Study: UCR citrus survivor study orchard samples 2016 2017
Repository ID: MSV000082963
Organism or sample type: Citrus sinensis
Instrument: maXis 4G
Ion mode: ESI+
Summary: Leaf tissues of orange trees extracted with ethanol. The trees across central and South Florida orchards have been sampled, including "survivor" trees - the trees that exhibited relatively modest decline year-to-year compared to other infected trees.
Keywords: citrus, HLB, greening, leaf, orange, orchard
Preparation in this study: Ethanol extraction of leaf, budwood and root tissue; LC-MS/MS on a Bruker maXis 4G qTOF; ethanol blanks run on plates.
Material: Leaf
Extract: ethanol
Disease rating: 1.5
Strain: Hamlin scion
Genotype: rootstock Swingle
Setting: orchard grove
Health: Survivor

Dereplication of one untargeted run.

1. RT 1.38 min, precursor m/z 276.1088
102.093 11
112.077 9
144.102 77 C7H14NO2+
145.102 6
148.097 11 C6H14NO3+
172.095 10 C8H14NO3+
177.059 9
190.108 56 C8H16NO4+
229.083 7
234.952 8
240.089 8
258.097 11 C11H16NO6+
259.106 6
276.109 100 precursor
Interpretation: Likely formula C11H17NO7 ([M+H]+, ion C11H18NO7+). (p = 0.92)

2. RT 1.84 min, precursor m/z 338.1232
127.038 4
176.071 100 C10H10NO2+
177.074 12
251.057 3
271.097 3
312.941 3
Interpretation: Likely formula C16H19NO7 ([M+H]+, ion C16H20NO7+). (p = 0.92).
Candidates for C16H19NO7 [M+H]+, with the chance of each: Cn1c(=O)cc(OC2OC(CO)C(O)C(O)C2O)c2ccccc21 (in silico): 14% | none of these: 86%

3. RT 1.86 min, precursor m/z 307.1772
85.029 4 C4H5O2+
103.037 2
114.102 3 C5H12N3+
127.040 6 C6H7O3+
145.029 4 C9H5O2+
175.042 2
177.003 2
177.056 44 C10H9O3+
178.060 7
248.132 9
265.077 2
287.137 2
290.148 3 C15H20N3O3+
307.178 100 precursor
Interpretation: Likely formula C15H22N4O3 ([M+H]+, ion C15H23N4O3+). (p = 0.92).
Candidates for C15H22N4O3 [M+H]+, with the chance of each: Feruloyl agmatine, COc1cc(C=CC(=O)NCCCCNC(=N)N)ccc1O: 15% | none of these: 85%

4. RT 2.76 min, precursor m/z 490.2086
121.064 13 C8H9O+
145.029 14 C9H5O2+
145.051 9
177.056 68 C10H9O3+
178.056 9
191.146 8
225.149 5 C13H21O3+
227.167 12
241.148 6
259.097 7 C15H15O4+
328.156 100 C19H22NO4+
329.159 29
370.167 6 C21H24NO5+
490.210 59 precursor
Interpretation: Likely formula C25H31NO9 ([M+H]+, ion C25H32NO9+). (p = 0.95)

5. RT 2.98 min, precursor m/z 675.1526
185.044 4 C8H9O5+
329.085 13
330.090 3
332.052 3
347.076 12
348.071 4
349.129 7 C18H21O7+
350.141 3
353.028 5
368.052 3
369.063 3
617.113 3
653.170 3
675.155 100 precursor
Interpretation: Likely formula C29H32O17 ([M+Na]+, ion C29H32NaO17+). (p = 0.96).
Candidates for C29H32O17 [M+Na]+, with the chance of each: COc1cc(-c2oc3c(OC)c(O)cc(O)c3c(=O)c2OC2OC(COC(=O)CC(C)(O)CC(=O)O)C(O)C(O)C2O)ccc1O: 42% | COc1cc(-c2oc3cc(O)c(OC)c(O)c3c(=O)c2OC2OC(COC(=O)CC(C)(O)CC(=O)O)C(O)C(O)C2O)ccc1O (in silico): 3% | none of these: 55%

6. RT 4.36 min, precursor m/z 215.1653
81.067 20
85.066 11 C5H9O+
93.069 20 C7H9+
95.083 26
97.065 25 C6H9O+
119.086 31 C9H11+
121.100 15 C9H13+
123.076 21
133.101 15 C10H13+
161.131 60 C12H17+
170.044 12
179.049 16
179.144 100 C12H19O+
197.155 38
Interpretation: Composition C12H23O3+; not identified further. (p = 0.92)

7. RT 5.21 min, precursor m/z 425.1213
84.079 2
185.135 2
220.004 2
258.719 2
281.899 2
308.142 2
353.816 2
366.062 2
383.663 2
394.364 2
395.073 36 C19H16NaO8+
396.077 12
410.099 8
425.123 100 precursor
Interpretation: Likely formula C21H22O8 ([M+Na]+, ion C21H22NaO8+). (p = 0.90)

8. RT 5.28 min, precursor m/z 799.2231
173.093 7 C10H14NaO+
394.026 7
395.073 7
395.161 23
396.075 7
396.164 9
403.149 12
419.173 7
425.123 100
426.115 17
427.126 10
529.287 8
587.642 9
796.967 7
Interpretation: [2M+Na]+ of C20H20O8: Artemetin, COc1ccc(-c2oc3cc(OC)c(OC)c(O)c3c(=O)c2OC)cc1OC, or an isomer much like it. Another ion of the same compound would help confirm this. (p = 0.90)

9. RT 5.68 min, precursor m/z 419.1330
180.854 5
343.086 6
344.089 5
345.068 5
346.065 9
361.091 19 C18H17O8+
362.095 6
371.074 7 C19H15O8+
374.062 7
389.084 57 C19H17O9+
390.090 19
404.105 15
405.122 5
419.134 100 precursor
Interpretation: Likely formula C21H22O9 ([M+H]+, ion C21H23O9+). (p = 0.92)

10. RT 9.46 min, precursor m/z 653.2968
181.073 5
226.148 5
440.169 5 C24H26NO7+
468.824 6
475.212 6
531.222 6
533.223 7 C30H33N2O7+
547.238 14 C33H31N4O4+
607.256 100 C35H35N4O6+
608.263 32
609.259 15
650.242 5
651.279 5
653.293 6 precursor
Interpretation: Likely formula C37H40N4O7 ([M+H]+, ion C37H41N4O7+). Class: Tetrapyrroles and derivatives. (p = 0.93)
